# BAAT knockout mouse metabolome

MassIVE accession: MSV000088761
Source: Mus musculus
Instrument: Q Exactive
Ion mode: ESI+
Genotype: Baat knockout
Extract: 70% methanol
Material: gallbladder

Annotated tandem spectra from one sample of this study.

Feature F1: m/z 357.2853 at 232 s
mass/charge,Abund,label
340.2582,100,C18H34N3O3+ (NH3 lost)
322.2485,30,C18H32N3O2+ (H2O + NH3 lost)
209.1655,25,C12H21N2O+ (C6H16N2O2 lost)
114.0916,15,C6H12NO+
96.0809,14,C6H10N+
99.0447,13,C5H7O2+
252.8189,7,
69.0700,7,C5H9+
175.9730,6,
339.9261,6,
151.0862,6,C8H11N2O+
55.9749,6,
Interpretation: Composition C18H37N4O3+; not identified further.
Candidates, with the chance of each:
  O=C1CCCCCNC(=O)CCCCCNC(=O)CCCCCN1 as [M+NH4]+ (22%)
  NCCCCCC(=O)NCCCCCC(=O)NCCCCCC(N)=O as [M+H]+ (in silico) (5%)
  something else (73%)

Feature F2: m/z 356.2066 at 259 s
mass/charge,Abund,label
85.0284,100,C4H5O2+
356.2057,69,precursor
107.0858,24,C8H11+
93.0699,19,C7H9+
121.1013,15,C9H13+
60.0809,12,C3H10N+
223.0959,11,C12H15O4+ (C6H15NO2 lost)
149.0959,8,C10H13O+
251.1272,6,C14H19O4+ (C4H11NO2 lost)
91.0649,6,
91.0545,6,C7H7+
144.1017,6,C7H14NO2+
139.0751,5,C8H11O2+
290.8684,5,
159.1905,5,
79.0545,5,C6H7+
129.0785,4,
Interpretation: Level 3: CAR 11:3;O2 | C18H29NO6 | [M+H]+. Only the carbons, unsaturation and extra oxygens of the chain are known.

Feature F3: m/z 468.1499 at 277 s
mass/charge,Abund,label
275.0909,100,C15H15O5+ (C6H11NO6 lost)
149.0596,81,C9H9O2+
121.0647,74,C8H9O+
85.0283,18,C4H5O2+
91.0677,10,
181.0497,9,C9H9O4+
153.0545,8,C8H9O3+
163.0392,7,C9H7O3+
113.0235,7,C5H5O3+
257.0816,6,
141.0184,6,C6H5O4+
127.0389,5,C6H7O3+
131.0337,5,C5H7O4+
93.0700,4,C7H9+
159.0294,4,C6H7O5+
95.0130,4,C5H3O2+
456.6793,4,
73.0285,3,
135.0442,3,
149.9698,3,
101.0234,3,
111.8976,3,
Interpretation: Likely formula C21H22O11 ([M+NH4]+, ion C21H26NO11+). Likely class: Stilbenes.

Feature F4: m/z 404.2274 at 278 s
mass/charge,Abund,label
133.1011,100,C10H13+
175.1481,100,C13H19+
119.0854,56,C9H11+
211.1690,27,C13H23O2+ (C6H11NO6 lost)
193.1585,21,C13H21O+
135.1167,17,C10H15+
95.0857,13,C7H11+
107.0859,9,C8H11+
81.0699,7,C6H9+
99.0806,6,C6H11O+
123.1172,6,C9H15+
93.0699,5,C7H9+
105.0700,4,
247.2250,3,
87.9516,3,
53.0846,3,
Interpretation: Likely formula C19H30O8 ([M+NH4]+, ion C19H34NO8+).

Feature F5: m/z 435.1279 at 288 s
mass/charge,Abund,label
149.0596,100,C9H9O2+
121.0647,95,C8H9O+
259.0962,86,C15H15O4+ (C6H8O6 lost)
165.0549,24,C9H9O3+
137.0595,17,C8H9O2+
93.0698,7,C7H9+
119.0494,6,C8H7O+
241.0865,5,C15H13O3+ (C6H10O7 lost)
259.1230,4,
213.0910,4,C14H13O2+
91.0545,4,
205.9264,3,
185.1184,3,
91.0631,3,
316.8375,3,
91.0680,3,
298.9297,3,
171.9050,3,
207.9286,3,
Interpretation: Likely formula C21H22O10 ([M+H]+, ion C21H23O10+).
Candidates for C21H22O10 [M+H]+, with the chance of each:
  CC(C(=O)c1ccc(OC2OC(C(=O)O)C(O)C(O)C2O)cc1O)c1ccc(O)cc1 (23%)
  something else (77%)

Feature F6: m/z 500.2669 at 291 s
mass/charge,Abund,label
126.0218,100,C2H8NO3S+
482.2564,59,
339.2307,28,C23H31O2+ (C2H11NO5S lost)
357.2438,20,
95.0856,19,C7H11+
464.2450,18,
321.2198,17,
93.0697,14,C7H9+
105.0701,13,C8H9+
119.0858,13,C9H11+
81.0701,13,C6H9+
157.1014,12,C12H13+
121.1014,12,C9H13+
147.1172,10,C11H15+
109.1012,10,C8H13+
145.1017,10,C11H13+
185.1326,9,C14H17+
446.2362,9,
133.1013,9,C10H13+
91.0676,9,
143.0856,9,C11H11+
159.1173,8,C12H15+
311.2379,8,
197.1327,8,C15H17+
183.1171,8,C14H15+
297.2209,8,
108.0115,8,
131.0858,8,C10H11+
293.2255,7,C22H29+
107.0858,7,C8H11+
155.0855,7,C12H11+
279.2108,7,
135.1171,7,C10H15+
171.1172,6,C13H15+
161.1320,6,C12H17+
303.2101,6,
Interpretation: Level 3: related to the [M+H]+ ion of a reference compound, CC(CCC(=O)NCCS(=O)(=O)O)C1CCC2C3C(=O)CC4CC(O)CCC4(C)C3CC(=O)C12C, with -C (-12.0000 Da). That gives C25H41NO7S ([M+H]+). Treat the relationship as a lead only.

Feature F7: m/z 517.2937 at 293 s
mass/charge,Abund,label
482.2563,100,C25H40NO6S+ (H2O + NH3 lost)
126.0218,65,C2H8NO3S+
339.2309,16,
464.2456,16,C25H38NO5S+ (2 H2O + NH3 lost)
95.0854,14,C7H11+
321.2205,14,
357.2424,11,
500.2654,10,C25H42NO7S+ (NH3 lost)
157.1012,9,C12H13+
159.1166,9,C12H15+
81.0697,9,C6H9+
107.0855,9,C8H11+
105.0699,8,C8H9+
93.0699,8,C7H9+
145.1010,8,C11H13+
133.1009,8,C10H13+
446.2359,7,C25H36NO4S+ (H9NO3 lost)
293.2247,7,C14H33N2O2S+
297.2202,7,
109.1012,7,C8H13+
121.1011,7,C9H13+
279.2102,6,
119.0853,6,C9H11+
311.2365,6,
135.1164,5,C10H15+
147.1168,5,C11H15+
91.0673,5,
131.0856,5,C10H11+
143.0855,5,C11H11+
155.0853,5,C12H11+
108.0113,5,C2H6NO2S+
197.1319,5,C15H17+
69.0335,5,
183.1164,4,C14H15+
171.1162,4,C13H15+
199.1483,4,C15H19+
Interpretation: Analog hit: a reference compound | CC(CCC(=O)O)C1CCC2C3C(O)CC4CC(NCCS(=O)(=O)O)CCC4(C)C3CC(O)C12C | [M+NH4]+ | delta -16.0313 | -CH4. So [M+NH4]+ of C25H41NO7S. The scaffold is a hypothesis.

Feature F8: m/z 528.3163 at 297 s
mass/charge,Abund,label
317.2475,100,C21H33O2+
299.2357,81,C21H31O+
335.2576,44,C21H35O3+ (C6H11NO6 lost)
111.0801,41,C7H11O+
281.2262,35,C21H29+
271.2063,23,C19H27O+
159.1173,21,C12H15+
141.0186,20,C6H5O4+
107.0856,17,C8H11+
145.1012,16,C11H13+
161.1330,14,C12H17+
119.0860,13,C9H11+
173.1326,12,C13H17+
147.1167,11,C11H15+
95.0858,11,C7H11+
93.0698,10,C7H9+
151.9037,10,
225.1631,10,C17H21+
417.0068,9,
95.0130,9,C5H3O2+
121.1011,8,C9H13+
417.0634,8,
185.1325,8,C14H17+
81.0700,8,C6H9+
189.8453,8,
180.1326,8,
105.0703,7,C8H9+
117.9088,6,
54.9068,5,
Interpretation: Likely formula C27H42O9 ([M+NH4]+, ion C27H46NO9+). Likely class: Steroids and steroid derivatives.

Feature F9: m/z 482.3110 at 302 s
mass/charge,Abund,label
335.2361,100,C24H31O+ (C2H13NO6 lost)
428.2794,92,C26H38NO4+ (3 H2O lost)
410.2673,71,
209.1322,36,C16H17+
446.2882,35,C26H40NO5+ (2 H2O lost)
76.0392,34,C2H6NO2+
126.0222,31,
317.2268,31,
157.1010,30,C12H13+
169.1016,25,C13H13+
353.2491,24,
95.0857,23,C7H11+
227.1433,21,C16H19O+
159.1173,20,C12H15+
211.1476,20,C16H19+
93.0701,20,C7H9+
183.1177,19,
147.1174,18,C11H15+
105.0702,17,C8H9+
145.1017,17,C11H13+
131.0858,15,C10H11+
171.1171,15,C13H15+
155.0861,14,C12H11+
197.1331,14,C15H17+
173.1326,13,C13H17+
119.0860,12,C9H11+
158.0814,12,C7H12NO3+
185.1331,12,C14H17+
235.1497,12,
81.0698,12,C6H9+
143.0861,12,C11H11+
109.1013,12,C8H13+
261.1645,11,
199.1484,11,C15H19+
121.1012,11,C9H13+
253.1583,10,
Interpretation: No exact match. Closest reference: glycocholic acid, CC(CCC(=O)NCC(=O)O)C1CCC2C3C(O)CC4CC(O)CCC4(C)C3CC(O)C12C ([M+H]+ 466.3163), shifted by +15.9949 (+O). That gives C26H43NO7 ([M+H]+). The link is tentative.

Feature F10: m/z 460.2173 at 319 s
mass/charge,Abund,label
267.1584,100,C15H23O4+ (C6H11NO6 lost)
93.0698,60,C7H9+
121.1010,44,C9H13+
121.0649,42,C8H9O+
249.1476,37,C15H21O3+
231.1383,29,C15H19O2+
119.0854,26,C9H11+
163.1479,24,C12H19+
175.1479,21,C13H19+
203.1429,20,C14H19O+
107.0854,19,C8H11+
95.0854,18,C7H11+
109.0647,16,C7H9O+
149.0595,14,C9H9O2+
81.0697,14,C6H9+
425.1817,13,C21H29O9+ (H2O + NH3 lost)
175.0762,13,C11H11O2+
149.0954,12,C10H13O+
123.0807,11,C8H11O+
105.0698,11,C8H9+
111.0807,10,C7H11O+
213.1263,9,C15H17O+
135.0806,9,C9H11O+
133.1007,9,C10H13+
91.0655,9,
91.0540,8,C7H7+
95.0489,8,C6H7O+
161.1331,8,C12H17+
147.1161,8,C11H15+
109.1011,7,C8H13+
331.9890,7,
287.0755,7,C12H15O8+ (C9H19NO2 lost)
75.0438,6,C3H7O2+
124.8966,6,
Interpretation: Likely formula C21H30O10 ([M+NH4]+, ion C21H34NO10+).

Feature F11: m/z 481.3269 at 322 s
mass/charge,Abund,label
446.2897,100,C26H40NO5+ (H2O + NH3 lost)
76.0391,29,C2H6NO2+
428.2775,28,
335.2361,19,C24H31O+ (C2H14N2O5 lost)
410.2676,16,C26H36NO3+ (H9NO3 lost)
353.2450,16,
126.0222,12,
91.0647,12,
81.0701,10,C6H9+
95.0857,10,C7H11+
464.3036,8,
159.1172,8,C12H15+
145.1015,8,C11H13+
107.0858,7,C8H11+
147.1171,7,C11H15+
105.0701,7,C8H9+
93.0703,7,C7H9+
119.0858,7,C9H11+
157.1013,7,C12H13+
197.1325,6,C15H17+
317.2281,6,
307.2426,6,C23H31+ (C3H14N2O6 lost)
121.1019,6,C9H13+
445.3112,6,
183.1174,6,C14H15+
209.1330,6,C16H17+
163.1120,5,C11H15O+
199.1478,5,C15H19+
143.0857,5,C11H11+
133.1017,5,C10H13+
227.1439,5,
85.0649,5,C5H9O+
158.0818,4,C7H12NO3+
135.1169,4,C10H15+
371.2583,4,C24H35O3+ (C2H10N2O3 lost)
169.1021,4,
Interpretation: Ion formula probably C26H45N2O6+. Likely class: Steroids and steroid derivatives.

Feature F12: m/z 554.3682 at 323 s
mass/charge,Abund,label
106.0498,100,C3H8NO3+
60.0446,59,C2H6NO+
500.3368,40,C30H46NO5+ (3 H2O lost)
518.3489,35,C30H48NO6+ (2 H2O lost)
88.0393,16,C3H6NO2+
81.0698,10,C6H9+
95.0853,10,C7H11+
93.0696,7,C7H9+
161.1323,7,C12H17+
91.0648,7,
126.0216,6,
159.1161,6,C12H15+
121.1015,6,C9H13+
131.0856,6,C10H11+
413.3028,6,
133.1006,6,C10H13+
482.3302,5,
145.1015,5,C11H13+
105.0703,5,C8H9+
476.9034,5,
199.1480,5,C15H19+
171.1177,5,
209.1346,5,
468.5370,4,
509.1002,4,
256.1469,4,
109.1011,4,C8H13+
292.8153,4,
408.9150,4,
75.9718,4,
58.0613,3,
Interpretation: Likely formula C30H51NO8 ([M+H]+, ion C30H52NO8+).
